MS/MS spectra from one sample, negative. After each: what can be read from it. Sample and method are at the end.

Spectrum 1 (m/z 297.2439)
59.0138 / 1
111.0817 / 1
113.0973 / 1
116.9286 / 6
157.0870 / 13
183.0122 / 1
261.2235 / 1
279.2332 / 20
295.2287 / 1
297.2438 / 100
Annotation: Ion formula C18H33O3-; adduct and structure open. CE 27.5.
Assigned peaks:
59.0138 C2H3O2-
157.0870 C8H13O3-
279.2332 C18H31O2- (loss of H2O)
297.2438 C18H33O3- precursor

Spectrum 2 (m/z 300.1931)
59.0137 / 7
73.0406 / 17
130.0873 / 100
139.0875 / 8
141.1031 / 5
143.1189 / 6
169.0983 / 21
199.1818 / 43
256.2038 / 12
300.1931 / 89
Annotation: Ion formula C14H26N3O4-; adduct and structure open. CE 27.5.
Assigned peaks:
59.0137 C2H3O2-
73.0406 C2H5N2O-
130.0873 C6H12NO2-
139.0875 C7H11N2O-
141.1031 C7H13N2O-
143.1189 C7H15N2O-
169.0983 C8H13N2O2-
199.1818 C11H23N2O-
300.1931 C14H26N3O4- precursor

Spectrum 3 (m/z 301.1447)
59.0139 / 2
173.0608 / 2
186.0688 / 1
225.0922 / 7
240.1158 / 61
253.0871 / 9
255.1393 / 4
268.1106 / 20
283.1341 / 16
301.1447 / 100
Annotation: Ion formula C18H21O4-; adduct and structure open. CE 27.5.
Assigned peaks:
225.0922 C15H13O2- (loss of C3H8O2)
240.1158 C16H16O2-•
253.0871 C16H13O3- (loss of C2H8O)
255.1393 C17H19O2- (loss of CH2O2)
268.1106 C17H16O3-•
283.1341 C18H19O3- (loss of H2O)
301.1447 C18H21O4- precursor

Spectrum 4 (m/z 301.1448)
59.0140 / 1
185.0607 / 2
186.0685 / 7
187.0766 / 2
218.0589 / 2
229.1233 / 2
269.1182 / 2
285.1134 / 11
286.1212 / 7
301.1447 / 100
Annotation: Best ion formula, uncertain: C18H21O4-. CE 27.5.
Assigned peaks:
59.0140 C2H3O2-
185.0607 C12H9O2-
186.0685 C12H10O2-•
187.0766 C12H11O2-
218.0589 C12H10O4-•
229.1233 C15H17O2- (loss of C3H4O2)
269.1182 C17H17O3- (loss of CH4O)
285.1134 C17H17O4- (loss of CH4)
286.1212 C17H18O4-•
301.1447 C18H21O4- precursor

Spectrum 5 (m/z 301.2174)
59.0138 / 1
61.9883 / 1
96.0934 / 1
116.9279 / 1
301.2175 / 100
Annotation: Ion formula C20H29O2-; adduct and structure open. CE 27.5.
Assigned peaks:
59.0138 C2H3O2-
301.2175 C20H29O2- precursor

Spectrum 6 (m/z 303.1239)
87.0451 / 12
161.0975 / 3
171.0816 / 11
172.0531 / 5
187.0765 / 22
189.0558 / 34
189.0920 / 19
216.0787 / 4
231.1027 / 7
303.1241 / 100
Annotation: Ion C17H19O5-, likely [M-H]- of C17H20O5; structure open. CE 27.5.
Assigned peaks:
87.0451 C4H7O2-
161.0975 C11H13O-
171.0816 C12H11O-
172.0531 C11H8O2-•
187.0765 C12H11O2-
189.0558 C11H9O3-
189.0920 C12H13O2-
216.0787 C13H12O3-•
231.1027 C14H15O3- (loss of C3H4O2)
303.1241 C17H19O5- precursor

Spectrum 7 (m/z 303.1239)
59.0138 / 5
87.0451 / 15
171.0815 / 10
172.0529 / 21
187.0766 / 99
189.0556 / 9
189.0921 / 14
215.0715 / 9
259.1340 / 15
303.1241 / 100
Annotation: Ion C17H19O5-, likely [M-H]- of C17H20O5; structure open. CE 27.5.
Assigned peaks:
59.0138 C2H3O2-
87.0451 C4H7O2-
171.0815 C12H11O-
172.0529 C11H8O2-•
187.0766 C12H11O2-
189.0556 C11H9O3-
189.0921 C12H13O2-
215.0715 C13H11O3- (loss of C4H8O2)
259.1340 C16H19O3- (loss of CO2)
303.1241 C17H19O5- precursor

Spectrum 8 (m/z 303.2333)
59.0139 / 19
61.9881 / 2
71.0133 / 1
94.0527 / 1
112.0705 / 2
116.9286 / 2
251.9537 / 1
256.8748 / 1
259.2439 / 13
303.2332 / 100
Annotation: Ion formula C20H31O2-; adduct and structure open. CE 27.5.
Assigned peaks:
59.0139 C2H3O2-
71.0133 C3H3O2-
303.2332 C20H31O2- precursor

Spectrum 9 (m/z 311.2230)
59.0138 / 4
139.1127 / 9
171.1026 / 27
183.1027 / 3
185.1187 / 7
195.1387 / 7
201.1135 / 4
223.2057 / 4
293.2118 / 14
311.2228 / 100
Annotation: Ion formula C18H31O4-; adduct and structure open. CE 27.5.
Assigned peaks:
59.0138 C2H3O2-
139.1127 C9H15O-
171.1026 C9H15O3-
183.1027 C10H15O3-
185.1187 C10H17O3-
195.1387 C12H19O2-
201.1135 C10H17O4-
223.2057 C15H27O- (loss of C3H4O3)
293.2118 C18H29O3- (loss of H2O)
311.2228 C18H31O4- precursor

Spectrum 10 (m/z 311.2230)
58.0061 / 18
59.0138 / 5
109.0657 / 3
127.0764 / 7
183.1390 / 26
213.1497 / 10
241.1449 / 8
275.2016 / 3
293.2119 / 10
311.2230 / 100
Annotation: Ion formula C18H31O4-; adduct and structure open. Class: Fatty Acyls. CE 27.5.
Assigned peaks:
59.0138 C2H3O2-
109.0657 C7H9O-
127.0764 C7H11O2-
183.1390 C11H19O2-
213.1497 C12H21O3- (loss of C6H10O)
241.1449 C13H21O4- (loss of C5H10)
275.2016 C18H27O2- (loss of 2 H2O)
293.2119 C18H29O3- (loss of H2O)
311.2230 C18H31O4- precursor

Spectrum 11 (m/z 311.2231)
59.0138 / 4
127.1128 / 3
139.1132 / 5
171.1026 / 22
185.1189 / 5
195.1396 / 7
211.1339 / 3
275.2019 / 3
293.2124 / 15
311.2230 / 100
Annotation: Ion formula C18H31O4-; adduct and structure open. CE 27.5.
Assigned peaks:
59.0138 C2H3O2-
127.1128 C8H15O-
139.1132 C9H15O-
171.1026 C9H15O3-
185.1189 C10H17O3-
195.1396 C12H19O2-
211.1339 C12H19O3-
275.2019 C18H27O2- (loss of 2 H2O)
293.2124 C18H29O3- (loss of H2O)
311.2230 C18H31O4- precursor

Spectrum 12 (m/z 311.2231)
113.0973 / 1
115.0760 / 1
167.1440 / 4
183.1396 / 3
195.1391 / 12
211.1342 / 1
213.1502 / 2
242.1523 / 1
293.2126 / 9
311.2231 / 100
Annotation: Ion formula C18H31O4-; adduct and structure open. CE 27.5.
Assigned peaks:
113.0973 C7H13O-
115.0760 C6H11O2-
167.1440 C11H19O-
183.1396 C11H19O2-
195.1391 C12H19O2-
211.1342 C12H19O3-
293.2126 C18H29O3- (loss of H2O)
311.2231 C18H31O4- precursor

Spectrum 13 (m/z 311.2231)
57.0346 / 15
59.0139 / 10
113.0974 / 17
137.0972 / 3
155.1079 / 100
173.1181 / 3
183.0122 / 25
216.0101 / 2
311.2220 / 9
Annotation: Ion formula C18H31O4-; adduct and structure open. CE 27.5.
Assigned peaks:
57.0346 C3H5O-
59.0139 C2H3O2-
113.0974 C7H13O-
155.1079 C9H15O2-
311.2220 C18H31O4- precursor

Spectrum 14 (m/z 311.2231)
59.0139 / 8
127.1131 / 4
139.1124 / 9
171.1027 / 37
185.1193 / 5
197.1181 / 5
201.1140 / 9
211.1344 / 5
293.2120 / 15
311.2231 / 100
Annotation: Ion formula C18H31O4-; adduct and structure open. CE 27.5.
Assigned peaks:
59.0139 C2H3O2-
127.1131 C8H15O-
139.1124 C9H15O-
171.1027 C9H15O3-
197.1181 C11H17O3-
211.1344 C12H19O3-
293.2120 C18H29O3- (loss of H2O)
311.2231 C18H31O4- precursor

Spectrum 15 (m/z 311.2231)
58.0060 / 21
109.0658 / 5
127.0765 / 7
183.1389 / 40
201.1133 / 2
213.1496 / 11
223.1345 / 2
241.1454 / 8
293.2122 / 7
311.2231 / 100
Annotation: Ion formula C18H31O4-; adduct and structure open. CE 27.5.
Assigned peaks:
109.0658 C7H9O-
127.0765 C7H11O2-
183.1389 C11H19O2-
201.1133 C10H17O4-
213.1496 C12H21O3- (loss of C6H10O)
223.1345 C13H19O3- (loss of C5H12O)
293.2122 C18H29O3- (loss of H2O)
311.2231 C18H31O4- precursor

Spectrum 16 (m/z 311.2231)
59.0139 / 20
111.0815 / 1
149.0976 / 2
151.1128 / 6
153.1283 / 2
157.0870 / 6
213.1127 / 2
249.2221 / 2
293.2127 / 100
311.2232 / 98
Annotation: Ion formula C18H31O4-; adduct and structure open. CE 27.5.
Assigned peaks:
59.0139 C2H3O2-
151.1128 C10H15O-
157.0870 C8H13O3-
293.2127 C18H29O3- (loss of H2O)
311.2232 C18H31O4- precursor

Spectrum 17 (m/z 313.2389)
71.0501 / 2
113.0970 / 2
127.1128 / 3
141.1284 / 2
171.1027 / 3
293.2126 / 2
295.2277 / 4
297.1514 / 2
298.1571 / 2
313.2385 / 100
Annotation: Ion C18H33O4-, likely [M-H]- of C18H34O4; structure open. CE 27.5.
Assigned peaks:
71.0501 C4H7O-
113.0970 C7H13O-
127.1128 C8H15O-
141.1284 C9H17O-
171.1027 C9H15O3-
295.2277 C18H31O3- (loss of H2O)
313.2385 C18H33O4- precursor

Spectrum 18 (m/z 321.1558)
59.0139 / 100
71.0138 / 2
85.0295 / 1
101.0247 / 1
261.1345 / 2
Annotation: Ion C14H25O8-, likely [M-H]- of C14H26O8; structure open. CE 27.5.
Assigned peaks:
59.0139 C2H3O2-

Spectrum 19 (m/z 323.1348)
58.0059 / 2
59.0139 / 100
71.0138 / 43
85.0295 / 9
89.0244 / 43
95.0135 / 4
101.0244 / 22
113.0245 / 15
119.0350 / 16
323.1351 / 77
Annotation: Ion formula C13H23O9-; adduct and structure open. CE 27.5.
Assigned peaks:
59.0139 C2H3O2-
71.0138 C3H3O2-
85.0295 C4H5O2-
89.0244 C3H5O3-
101.0244 C4H5O3-
113.0245 C5H5O3-
119.0350 C4H7O4-
323.1351 C13H23O9- precursor

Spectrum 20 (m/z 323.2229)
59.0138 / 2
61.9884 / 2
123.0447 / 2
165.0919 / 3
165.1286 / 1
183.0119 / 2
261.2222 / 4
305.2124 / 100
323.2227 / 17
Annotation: Ion C19H31O4-, likely [M-H]- of C19H32O4; structure open. CE 27.5.
Assigned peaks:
261.2222 C18H29O- (loss of CH2O3)
305.2124 C19H29O3- (loss of H2O)
323.2227 C19H31O4- precursor

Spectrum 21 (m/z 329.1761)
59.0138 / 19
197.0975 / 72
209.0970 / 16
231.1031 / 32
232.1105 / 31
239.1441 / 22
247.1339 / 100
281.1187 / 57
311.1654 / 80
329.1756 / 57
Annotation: Ion C20H25O4-, likely [M-H]- of C20H26O4; structure open. CE 27.5.
Structure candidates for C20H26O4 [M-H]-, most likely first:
25% yucalexin P-15, C=CC1(C)C(=O)C=C2C(=CCC3C2(C)CC(=O)C(O)C3(C)C)C1O
75% something else
Assigned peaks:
59.0138 C2H3O2-
197.0975 C14H13O-
209.0970 C15H13O-
231.1031 C14H15O3- (loss of C6H10O)
232.1105 C14H16O3-•
239.1441 C17H19O- (loss of C3H6O3)
247.1339 C15H19O3- (loss of C5H6O)
281.1187 C18H17O3- (loss of C2H8O)
311.1654 C20H23O3- (loss of H2O)
329.1756 C20H25O4- precursor

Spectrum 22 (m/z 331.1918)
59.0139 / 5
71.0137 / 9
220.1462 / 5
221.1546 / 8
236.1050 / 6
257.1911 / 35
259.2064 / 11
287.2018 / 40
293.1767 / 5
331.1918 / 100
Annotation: Ion C20H27O4-, likely [M-H]- of C20H28O4; structure open. CE 27.5.
Structure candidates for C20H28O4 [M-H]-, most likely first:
44% Sordaricin, CC(C)C1=CC2CC3(C=O)C4CCC(C)C4CC2(CO)C13C(=O)O
8% CC1CCC23COC(O)C2C=CCC3C1(C)CCC1=CCOC1=O
6% C=C(C)C1CCC(=C)C(CC2OC(=O)C=C2C)C1(C)CCC(=O)O
4% C=C(C)C1CCC(=C)C(CCC2=CCOC2=O)C1(C)CCC(=O)O
3% CC(C)C1=CC2C3(C=O)CC1(C(=O)O)C2(CO)CC1C(C)CCC13
35% something else
Assigned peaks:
59.0139 C2H3O2-
71.0137 C3H3O2-
220.1462 C14H20O2-•
221.1546 C14H21O2-
236.1050 C13H16O4-•
257.1911 C18H25O- (loss of C2H2O3)
259.2064 C18H27O- (loss of C2O3)
287.2018 C19H27O2- (loss of CO2)
331.1918 C20H27O4- precursor

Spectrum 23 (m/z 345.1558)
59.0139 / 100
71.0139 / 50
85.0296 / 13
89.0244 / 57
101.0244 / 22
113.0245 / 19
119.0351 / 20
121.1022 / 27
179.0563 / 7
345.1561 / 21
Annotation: Ion C16H25O8-, likely [M-H]- of C16H26O8; structure open. CE 27.5.
Assigned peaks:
59.0139 C2H3O2-
71.0139 C3H3O2-
85.0296 C4H5O2-
89.0244 C3H5O3-
101.0244 C4H5O3-
113.0245 C5H5O3-
119.0351 C4H7O4-
121.1022 C9H13-
179.0563 C6H11O6-
345.1561 C16H25O8- precursor

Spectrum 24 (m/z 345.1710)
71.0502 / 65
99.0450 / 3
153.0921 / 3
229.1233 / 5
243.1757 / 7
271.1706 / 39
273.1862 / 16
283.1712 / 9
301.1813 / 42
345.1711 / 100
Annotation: Ion C20H25O5-, likely [M-H]- of C20H26O5; structure open. CE 27.5.
Structure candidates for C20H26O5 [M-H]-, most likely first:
29% C=C1CCC(C)C(C)(CCC2=CC(=O)OC2O)CC=CC=C1C(=O)O
7% Gibberellin A37, C=C1CC23CC1CCC2C12CCC(O)C(C)(C(=O)OC1)C2C3C(=O)O
5% CC1C(=O)CC23COC(=O)C2=CCCC3C1(C)CCC1COC(=O)C1
4% C=C1CCC2C(C)(C=O)C(=O)CCC2(C)C1CC=C1C(=O)OCC1O
55% something else
Assigned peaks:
71.0502 C4H7O-
99.0450 C5H7O2-
153.0921 C9H13O2-
229.1233 C15H17O2-
243.1757 C17H23O-
271.1706 C18H23O2- (loss of C2H2O3)
273.1862 C18H25O2- (loss of C2O3)
301.1813 C19H25O3- (loss of CO2)
345.1711 C20H25O5- precursor

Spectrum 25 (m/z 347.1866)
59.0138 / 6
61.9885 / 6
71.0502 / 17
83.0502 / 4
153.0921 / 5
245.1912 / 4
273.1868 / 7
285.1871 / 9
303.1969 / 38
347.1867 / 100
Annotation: Ion formula C20H27O5-; adduct and structure open. CE 27.5.
Assigned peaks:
59.0138 C2H3O2-
71.0502 C4H7O-
83.0502 C5H7O-
153.0921 C9H13O2-
245.1912 C17H25O-
303.1969 C19H27O3- (loss of CO2)
347.1867 C20H27O5- precursor

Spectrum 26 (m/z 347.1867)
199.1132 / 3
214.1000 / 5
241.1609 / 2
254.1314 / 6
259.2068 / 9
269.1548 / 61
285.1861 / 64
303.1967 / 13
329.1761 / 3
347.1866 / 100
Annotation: Ion C20H27O5-, likely [M-H]- of C20H28O5; structure open. CE 27.5.
Assigned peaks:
199.1132 C14H15O-
259.2068 C18H27O- (loss of C2O4)
269.1548 C18H21O2- (loss of C2H6O3)
285.1861 C19H25O2- (loss of CH2O3)
303.1967 C19H27O3- (loss of CO2)
329.1761 C20H25O4- (loss of H2O)
347.1866 C20H27O5- precursor

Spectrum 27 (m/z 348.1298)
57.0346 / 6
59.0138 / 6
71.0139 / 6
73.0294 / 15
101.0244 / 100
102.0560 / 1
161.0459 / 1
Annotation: Best ion formula, uncertain: C14H22NO9-. CE 27.5.
Assigned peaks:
57.0346 C3H5O-
59.0138 C2H3O2-
71.0139 C3H3O2-
73.0294 C3H5O2-
101.0244 C4H5O3-

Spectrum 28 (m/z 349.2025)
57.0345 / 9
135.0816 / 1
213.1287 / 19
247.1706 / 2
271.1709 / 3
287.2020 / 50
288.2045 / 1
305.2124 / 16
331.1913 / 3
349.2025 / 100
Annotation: Ion formula C20H29O5-; adduct and structure open. CE 27.5.
Assigned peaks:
57.0345 C3H5O-
213.1287 C15H17O-
271.1709 C18H23O2- (loss of C2H6O3)
287.2020 C19H27O2- (loss of CH2O3)
305.2124 C19H29O3- (loss of CO2)
331.1913 C20H27O4- (loss of H2O)
349.2025 C20H29O5- precursor

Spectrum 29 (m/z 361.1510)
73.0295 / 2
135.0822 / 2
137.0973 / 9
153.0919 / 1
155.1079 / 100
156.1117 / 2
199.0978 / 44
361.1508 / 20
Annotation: Ion C16H25O9-, likely [M-H]- of C16H26O9; structure open. CE 27.5.
Structure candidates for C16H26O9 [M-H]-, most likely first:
7% CC(=CCCC(C)CC(=O)O)C(=O)OC1OC(CO)C(O)C(O)C1O (in silico)
3% CC(CC=CCC(C)C(=O)OC1OC(CO)C(O)C(O)C1O)C(=O)O (in silico)
90% something else
Assigned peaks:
137.0973 C9H13O-
155.1079 C9H15O2-
199.0978 C10H15O4-
361.1508 C16H25O9- precursor

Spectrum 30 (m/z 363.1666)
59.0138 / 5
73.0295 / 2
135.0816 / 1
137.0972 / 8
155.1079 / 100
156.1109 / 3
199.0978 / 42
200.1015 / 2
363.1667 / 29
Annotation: Ion C16H27O9-, likely [M-H]- of C16H28O9; structure open. CE 27.5.
Assigned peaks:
59.0138 C2H3O2-
137.0972 C9H13O-
155.1079 C9H15O2-
199.0978 C10H15O4-
363.1667 C16H27O9- precursor

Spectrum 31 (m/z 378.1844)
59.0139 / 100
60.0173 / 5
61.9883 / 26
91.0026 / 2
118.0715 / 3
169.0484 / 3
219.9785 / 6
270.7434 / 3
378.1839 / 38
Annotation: Unknown. CE 27.5.

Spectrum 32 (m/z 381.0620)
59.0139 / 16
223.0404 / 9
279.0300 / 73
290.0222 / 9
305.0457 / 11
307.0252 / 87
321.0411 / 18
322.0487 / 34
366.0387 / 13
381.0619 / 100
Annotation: Ion formula C20H13O8-; adduct and structure open. CE 27.5.
Assigned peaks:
59.0139 C2H3O2-
322.0487 C18H10O6-•
366.0387 C19H10O8-•
381.0619 C20H13O8- precursor

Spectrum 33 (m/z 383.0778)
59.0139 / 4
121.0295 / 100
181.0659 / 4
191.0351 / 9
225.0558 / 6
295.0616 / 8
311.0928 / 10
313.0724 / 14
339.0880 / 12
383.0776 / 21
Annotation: Ion C20H15O8-, likely [M-H]- of C20H16O8; structure open. CE 27.5.
Structure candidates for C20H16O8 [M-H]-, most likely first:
34% O=C1OCCOC(=O)c2ccc(cc2)C(=O)OCCOC(=O)c2ccc1cc2
15% O=C1OCCOC(=O)c2ccccc2C(=O)OCCOC(=O)c2ccccc21
9% O=C1OCCOC(=O)c2cccc(c2)C(=O)OCCOC(=O)c2cccc1c2
42% something else
Assigned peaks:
121.0295 C7H5O2-
181.0659 C13H9O-
191.0351 C10H7O4-
225.0558 C14H9O3-
295.0616 C17H11O5- (loss of C3H4O3)
311.0928 C18H15O5- (loss of C2O3)
313.0724 C17H13O6- (loss of C3H2O2)
339.0880 C19H15O6- (loss of CO2)
383.0776 C20H15O8- precursor

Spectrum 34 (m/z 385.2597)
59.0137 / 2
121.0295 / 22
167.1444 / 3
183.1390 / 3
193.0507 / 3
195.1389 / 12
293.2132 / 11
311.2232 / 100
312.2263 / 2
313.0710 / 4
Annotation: Ion formula C21H37O6-; adduct and structure open. CE 27.5.
Assigned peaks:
121.0295 C7H5O2-
195.1389 C12H19O2-
311.2232 C18H31O4- (loss of C3H6O2)

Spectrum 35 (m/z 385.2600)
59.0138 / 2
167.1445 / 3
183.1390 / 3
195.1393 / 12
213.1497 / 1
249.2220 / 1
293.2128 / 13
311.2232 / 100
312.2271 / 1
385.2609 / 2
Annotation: Ion formula C21H37O6-; adduct and structure open. CE 27.5.
Assigned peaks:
195.1393 C12H19O2-
293.2128 C18H29O3- (loss of C3H8O3)
311.2232 C18H31O4- (loss of C3H6O2)
385.2609 C21H37O6- precursor

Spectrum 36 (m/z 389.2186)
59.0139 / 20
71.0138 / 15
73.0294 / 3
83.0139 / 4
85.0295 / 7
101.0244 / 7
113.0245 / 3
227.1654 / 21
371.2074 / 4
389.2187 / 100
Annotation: Ion C19H33O8-, likely [M-H]- of C19H34O8; structure open. CE 27.5.
Assigned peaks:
59.0139 C2H3O2-
71.0138 C3H3O2-
73.0294 C3H5O2-
83.0139 C4H3O2-
85.0295 C4H5O2-
101.0244 C4H5O3-
113.0245 C5H5O3-
227.1654 C13H23O3-
371.2074 C19H31O7- (loss of H2O)
389.2187 C19H33O8- precursor

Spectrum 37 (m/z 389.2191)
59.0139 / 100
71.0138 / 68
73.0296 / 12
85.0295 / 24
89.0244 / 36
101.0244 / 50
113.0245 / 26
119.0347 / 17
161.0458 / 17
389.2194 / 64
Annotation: Ion C19H33O8-, likely [M-H]- of C19H34O8; structure open. CE 27.5.
Assigned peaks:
59.0139 C2H3O2-
71.0138 C3H3O2-
73.0296 C3H5O2-
85.0295 C4H5O2-
89.0244 C3H5O3-
101.0244 C4H5O3-
113.0245 C5H5O3-
119.0347 C4H7O4-
161.0458 C6H9O5-
389.2194 C19H33O8- precursor

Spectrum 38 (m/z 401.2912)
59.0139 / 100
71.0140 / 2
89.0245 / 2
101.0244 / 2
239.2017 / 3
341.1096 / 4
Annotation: Ion formula C22H41O6-; adduct and structure open. CE 27.5.
Assigned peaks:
59.0139 C2H3O2-

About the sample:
Species named by the depositors: Manihot esculenta
MS platform: Q Exactive
Title: Reference metabolome of Manihot esculenta, several tissues, redundant spectra removed
